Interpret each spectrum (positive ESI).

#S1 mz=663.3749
[85.0290,96] <C4H5O2+>
[111.0808,999] <C7H11O+>
[123.0806,185] <C8H11O+>
[137.0961,89] <C9H13O+>
[139.0754,383] <C8H11O2+>
[165.0910,215] <C10H13O2+>
[171.1166,128] <C13H15+>
[173.1326,95] <C13H17+>
[233.1535,100] <C15H21O2+>
[267.1745,94] <C19H23O+>
[307.2054,116] <C22H27O+>
[315.1955,129] <C20H27O3+>
[325.2161,178] <C22H29O2+>
[333.2061,101] <C20H29O4+>
[335.1997,82] <C23H27O2+>
[353.2108,138] <C23H29O3+>
[371.2213,248] <C23H31O4+>
[389.2324,140] <C23H33O5+>
[447.2890,113]
[465.3001,237] <C30H41O4+>
[483.3112,230] <C30H43O5+>
[663.3749,114] <precursor>
-> Composition C36H55O11+; not identified further. Likely class: Steroids and steroid derivatives. Retention time: 294 s.

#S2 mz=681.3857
[111.0807,999] <C7H11O+>
[123.0811,144] <C8H11O+>
[129.0917,244] <C7H13O2+>
[139.0755,418] <C8H11O2+>
[151.1122,164] <C10H15O+>
[165.0913,331] <C10H13O2+>
[171.1167,126] <C13H15+>
[173.1333,123] <C13H17+>
[233.1546,135] <C15H21O2+>
[281.1912,124] <C20H25O+>
[307.2064,145] <C22H27O+>
[315.1971,269]
[325.2178,203]
[333.2076,172]
[353.2130,173]
[371.2219,282] <C23H31O4+>
[389.2344,205]
[447.2908,191]
[465.2984,564]
[483.3115,486] <C30H43O5+>
[501.3251,232]
[663.3743,327] <C36H55O11+>
-> C36H57O12+; most likely C36H56O12 as [M+H]+. No structure assigned. Retention time: 295 s.
Possible structures for C36H56O12 [M+H]+ (probability): CC(C)(O)C=CC(=O)C(C)(O)C1C(O)CC2(C)C3CC=C4C(CC(OC5OC(CO)C(O)C(O)C5O)C(O)C4(C)C)C3(C)C(=O)CC12C, p=18%; CC(C)(O)C=CC(=O)C(C)(O)C1C(O)CC2(C)C3CC=C4C(CC(O)C(OC5OC(CO)C(O)C(O)C5O)C4(C)C)C3(C)C(=O)CC12C (in silico), p=14%; something else, p=68%

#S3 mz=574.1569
[175.0389,126] <C10H7O3+>
[178.0500,23]
[206.0448,790] <C10H8NO4+>
[207.0652,999] <C11H11O4+>
[351.1068,77] <C17H19O8+>
[369.1166,39]
-> C27H28NO13+; most likely C27H27NO13 as [M+H]+. No structure assigned. Likely class: Organooxygen compounds. Retention time: 285 s.

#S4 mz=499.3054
[111.0808,999] <C7H11O+>
[123.0806,255] <C8H11O+>
[135.0803,193] <C9H11O+>
[139.0754,547] <C8H11O2+>
[163.0389,455] <C9H7O3+>
[165.0910,285] <C10H13O2+>
[183.1173,152] <C14H15+>
[187.1122,228] <C13H15O+>
[189.1273,224] <C13H17O+>
[265.1585,158] <C19H21O+>
[283.1695,178] <C19H23O2+>
[297.1847,184] <C20H25O2+>
[315.1952,176] <C20H27O3+>
[323.2000,314] <C22H27O2+>
[341.2128,272]
[343.1894,171] <C21H27O4+>
[369.2053,560] <C23H29O4+>
[387.2161,543] <C23H31O5+>
[405.2278,146] <C23H33O6+>
[455.2249,241]
[481.2953,582] <C30H41O5+>
[499.3041,497] <precursor>
-> Composition C30H43O6+; not identified further. Retention time: 293 s.

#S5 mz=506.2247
[57.0343,21]
[69.0342,96] <C4H5O+>
[85.0290,72] <C4H5O2+>
[87.0446,157] <C4H7O2+>
[97.0289,160] <C5H5O2+>
[115.0393,387] <C5H7O3+>
[133.0497,332] <C5H9O4+>
[144.0656,23]
[145.0495,32]
[150.0760,50] <C5H12NO4+>
[154.0621,33]
[162.0760,28]
[163.0753,157] <C10H11O2+>
[180.0875,23]
[195.1017,999] <C11H15O3+>
[207.1017,65] <C12H15O3+>
[219.1019,20]
[245.1172,23]
[291.1222,24]
-> C22H36NO12+; most likely C22H32O12 as [M+NH4]+. No structure assigned. Likely class: Organooxygen compounds. Retention time: 288 s.
Possible structures for C22H32O12 [M+NH4]+ (probability): C=CCc1cc(OC)c(OC2OC(COC3OCC(O)(CO)C3O)C(O)C(O)C2O)c(OC)c1 (in silico), p=19%; something else, p=81%

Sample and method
Sample origin: Phormium tenax
MS platform: Orbitrap Fusion
Sample: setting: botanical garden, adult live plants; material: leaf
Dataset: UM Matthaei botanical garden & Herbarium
